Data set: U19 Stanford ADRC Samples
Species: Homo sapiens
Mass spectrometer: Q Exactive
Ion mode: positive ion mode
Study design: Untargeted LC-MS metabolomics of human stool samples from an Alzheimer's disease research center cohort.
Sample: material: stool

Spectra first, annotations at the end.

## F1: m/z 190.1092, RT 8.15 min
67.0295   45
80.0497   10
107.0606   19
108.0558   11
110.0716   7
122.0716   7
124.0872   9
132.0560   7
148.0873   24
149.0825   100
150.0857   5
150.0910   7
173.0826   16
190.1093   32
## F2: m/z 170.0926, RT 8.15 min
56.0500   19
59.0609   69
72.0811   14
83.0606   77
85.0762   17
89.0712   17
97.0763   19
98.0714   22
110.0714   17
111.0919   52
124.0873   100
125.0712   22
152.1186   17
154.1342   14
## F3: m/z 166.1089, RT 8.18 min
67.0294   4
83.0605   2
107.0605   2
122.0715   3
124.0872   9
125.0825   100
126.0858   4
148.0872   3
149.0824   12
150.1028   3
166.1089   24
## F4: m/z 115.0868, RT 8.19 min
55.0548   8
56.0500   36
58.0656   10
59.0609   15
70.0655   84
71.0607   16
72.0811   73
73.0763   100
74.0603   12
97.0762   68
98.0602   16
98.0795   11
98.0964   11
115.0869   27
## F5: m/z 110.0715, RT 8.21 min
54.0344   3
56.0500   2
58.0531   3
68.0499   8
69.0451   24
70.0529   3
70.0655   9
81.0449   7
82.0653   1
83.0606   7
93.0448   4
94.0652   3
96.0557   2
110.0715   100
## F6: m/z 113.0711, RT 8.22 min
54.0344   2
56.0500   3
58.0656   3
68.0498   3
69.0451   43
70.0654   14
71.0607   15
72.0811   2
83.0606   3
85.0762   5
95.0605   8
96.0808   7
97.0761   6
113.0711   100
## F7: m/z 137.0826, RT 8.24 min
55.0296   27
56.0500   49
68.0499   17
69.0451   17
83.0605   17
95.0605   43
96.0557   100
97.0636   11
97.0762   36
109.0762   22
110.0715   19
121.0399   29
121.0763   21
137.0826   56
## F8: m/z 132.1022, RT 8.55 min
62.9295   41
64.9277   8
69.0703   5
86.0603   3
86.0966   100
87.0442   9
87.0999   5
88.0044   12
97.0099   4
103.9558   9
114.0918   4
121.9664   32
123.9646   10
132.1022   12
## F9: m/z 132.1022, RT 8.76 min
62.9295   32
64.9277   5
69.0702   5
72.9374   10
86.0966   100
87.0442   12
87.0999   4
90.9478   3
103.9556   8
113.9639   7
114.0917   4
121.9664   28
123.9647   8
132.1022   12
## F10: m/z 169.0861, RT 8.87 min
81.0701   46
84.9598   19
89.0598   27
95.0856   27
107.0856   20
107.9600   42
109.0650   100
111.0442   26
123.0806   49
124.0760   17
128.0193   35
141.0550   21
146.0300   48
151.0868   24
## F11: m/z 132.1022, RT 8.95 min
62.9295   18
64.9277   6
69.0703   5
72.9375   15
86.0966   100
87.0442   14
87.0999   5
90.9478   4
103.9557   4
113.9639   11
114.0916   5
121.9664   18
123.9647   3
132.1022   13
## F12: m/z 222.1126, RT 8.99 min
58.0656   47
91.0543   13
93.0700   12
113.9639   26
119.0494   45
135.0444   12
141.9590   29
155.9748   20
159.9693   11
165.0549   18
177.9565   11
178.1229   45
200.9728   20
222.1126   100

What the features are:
F1 (190.1092): Ion formula C9H12N5+; adduct and structure open.
Assigned peaks: 67.0295 = C3H3N2+; 80.0497 = C5H6N+; 107.0606 = C6H7N2+ (C3H5N3 lost); 108.0558 = C5H6N3+ (C4H6N2 lost); 110.0716 = C5H8N3+ (C4H4N2 lost); 122.0716 = C6H8N3+ (C3H4N2 lost); 124.0872 = C6H10N3+ (C3H2N2 lost); 132.0560 = C7H6N3+ (C2H6N2 lost); 148.0873 = C8H10N3+ (CH2N2 lost); 149.0825 = C7H9N4+ (C2H3N lost); 173.0826 = C9H9N4+ (NH3 lost); 190.1093 = precursor
F2 (170.0926): C7H12N3O2+; most likely C7H11N3O2 as [M+H]+. No structure assigned.
Ranked candidates: 1-Methyl-L-histidine, Cn1cnc(CC(N)C(=O)O)c1 as [M+H]+ 0.06; 3-methylhistidine, C[n+]1c[nH]cc1CC(N)C(=O)O as [M+H]+ 0.06; 2-(1H-imidazol-5-ylmethylamino)propanoic acid, CC(NCc1cnc[nH]1)C(=O)O as [M+H]+ 0.04; not listed 0.84
Assigned peaks: 56.0500 = C3H6N+; 59.0609 = C2H7N2+; 72.0811 = C4H10N+ (C3H2N2O2 lost); 83.0606 = C4H7N2+ (C3H5NO2 lost); 85.0762 = C4H9N2+ (C3H3NO2 lost); 89.0712 = C3H9N2O+ (C4H3NO lost); 97.0763 = C5H9N2+ (C2H3NO2 lost); 98.0714 = C4H8N3+ (C3H4O2 lost); 110.0714 = C5H8N3+ (C2H4O2 lost); 111.0919 = C6H11N2+ (CHNO2 lost); 124.0873 = C6H10N3+ (CH2O2 lost); 125.0712 = C6H9N2O+ (CH3NO lost)
F3 (166.1089): Ion formula C7H12N5+; adduct and structure open.
Assigned peaks: 124.0872 = C6H10N3+ (CH2N2 lost); 125.0825 = C5H9N4+ (C2H3N lost); 149.0824 = C7H9N4+ (NH3 lost); 166.1089 = precursor
F4 (115.0868): C5H11N2O+; most likely C5H10N2O as [M+H]+. No structure assigned.
Assigned peaks: 55.0548 = C4H7+ (CH4N2O lost); 56.0500 = C3H6N+ (C2H5NO lost); 58.0656 = C3H8N+ (C2H3NO lost); 59.0609 = C2H7N2+ (C3H4O lost); 70.0655 = C4H8N+ (CH3NO lost); 71.0607 = C3H7N2+ (C2H4O lost); 72.0811 = C4H10N+ (HNCO lost); 73.0763 = C3H9N2+ (C2H2O lost); 74.0603 = C3H8NO+ (C2H3N lost); 97.0762 = C5H9N2+ (H2O lost); 98.0602 = C5H8NO+ (NH3 lost); 115.0869 = precursor
F5 (110.0715): Ion formula C5H8N3+; adduct and structure open.
Assigned peaks: 54.0344 = C3H4N+ (C2H4N2 lost); 56.0500 = C3H6N+ (C2H2N2 lost); 68.0499 = C4H6N+ (CH2N2 lost); 69.0451 = C3H5N2+ (C2H3N lost); 70.0655 = C4H8N+ (CN2 lost); 81.0449 = C4H5N2+ (CH3N lost); 83.0606 = C4H7N2+ (HCN lost); 93.0448 = C5H5N2+ (NH3 lost); 96.0557 = C4H6N3+ (CH2 lost); 110.0715 = precursor
F6 (113.0711): C5H9N2O+; most likely C5H8N2O as [M+H]+. No structure assigned.
Ranked candidates for C5H8N2O [M+H]+: OCCn1ccnc1 0.15; not listed 0.85
Assigned peaks: 56.0500 = C3H6N+ (C2H3NO lost); 58.0656 = C3H8N+ (C2HNO lost); 68.0498 = C4H6N+ (CH3NO lost); 69.0451 = C3H5N2+ (C2H4O lost); 70.0654 = C4H8N+ (HNCO lost); 71.0607 = C3H7N2+ (C2H2O lost); 83.0606 = C4H7N2+ (CH2O lost); 85.0762 = C4H9N2+ (CO lost); 95.0605 = C5H7N2+ (H2O lost); 113.0711 = precursor
F7 (137.0826): Ion formula C6H9N4+; adduct and structure open.
Assigned peaks: 55.0296 = C2H3N2+ (C4H6N2 lost); 56.0500 = C3H6N+ (C3H3N3 lost); 68.0499 = C4H6N+ (C2H3N3 lost); 69.0451 = C3H5N2+ (C3H4N2 lost); 83.0605 = C4H7N2+ (C2H2N2 lost); 95.0605 = C5H7N2+ (CH2N2 lost); 96.0557 = C4H6N3+ (C2H3N lost); 97.0762 = C5H9N2+ (CN2 lost); 110.0715 = C5H8N3+ (HCN lost); 137.0826 = precursor
F8 (132.1022): C6H14NO2+; most likely C6H13NO2 as [M+H]+. No structure assigned. Class: Carboxylic acids and derivatives.
Ranked candidates for C6H13NO2 [M+H]+: Leucine, CC(C)CC(N)C(=O)O 0.20; Isoleucine, CCC(C)C(N)C(=O)O 0.13; not listed 0.67
Assigned peaks: 69.0703 = C5H9+ (CH5NO2 lost); 86.0966 = C5H12N+ (CH2O2 lost); 87.0442 = C4H7O2+ (C2H7N lost); 114.0918 = C6H12NO+ (H2O lost); 132.1022 = precursor
F9 (132.1022): C6H14NO2+; most likely C6H13NO2 as [M+H]+. No structure assigned. Class: Carboxylic acids and derivatives.
Ranked candidates for C6H13NO2 [M+H]+: Leucine, CC(C)CC(N)C(=O)O 0.20; Isoleucine, CCC(C)C(N)C(=O)O 0.13; not listed 0.67
Assigned peaks: 69.0702 = C5H9+ (CH5NO2 lost); 86.0966 = C5H12N+ (CH2O2 lost); 87.0442 = C4H7O2+ (C2H7N lost); 114.0917 = C6H12NO+ (H2O lost); 132.1022 = precursor
F10 (169.0861): Ion formula C9H13O3+; adduct and structure open.
Ranked candidates for C9H12O3 [M+H]+: 3-acetyl-5-ethenyl-5-methyloxolan-2-one, C=CC1(C)CC(C(C)=O)C(=O)O1 0.04; 3-(2-methylbut-2-enyl)oxolane-2,5-dione, CC=C(C)CC1CC(=O)OC1=O 0.03; CC1(C)C(=O)CC2CC(=O)OC21 0.03; not listed 0.90
Assigned peaks: 81.0701 = C6H9+ (C3H4O3 lost); 89.0598 = C4H9O2+ (C5H4O lost); 95.0856 = C7H11+ (C2H2O3 lost); 107.0856 = C8H11+ (CH2O3 lost); 109.0650 = C7H9O+ (C2H4O2 lost); 111.0442 = C6H7O2+ (C3H6O lost); 123.0806 = C8H11O+ (CH2O2 lost); 141.0550 = C7H9O3+ (C2H4 lost)
F11 (132.1022): C6H14NO2+; most likely C6H13NO2 as [M+H]+. No structure assigned. Class: Carboxylic acids and derivatives.
Ranked candidates for C6H13NO2 [M+H]+: Leucine, CC(C)CC(N)C(=O)O 0.18; Isoleucine, CCC(C)C(N)C(=O)O 0.18; Norleucine, CCCCC(N)C(=O)O 0.03; not listed 0.61
Assigned peaks: 69.0703 = C5H9+ (CH5NO2 lost); 86.0966 = C5H12N+ (CH2O2 lost); 87.0442 = C4H7O2+ (C2H7N lost); 114.0916 = C6H12NO+ (H2O lost); 132.1022 = precursor
F12 (222.1126): Ion formula C12H16NO3+; adduct and structure open.
Assigned peaks: 58.0656 = C3H8N+; 91.0543 = C7H7+; 93.0700 = C7H9+; 119.0494 = C8H7O+; 135.0444 = C8H7O2+ (C4H9NO lost); 165.0549 = C9H9O3+ (C3H7N lost); 178.1229 = C11H16NO+ (CO2 lost); 222.1126 = precursor
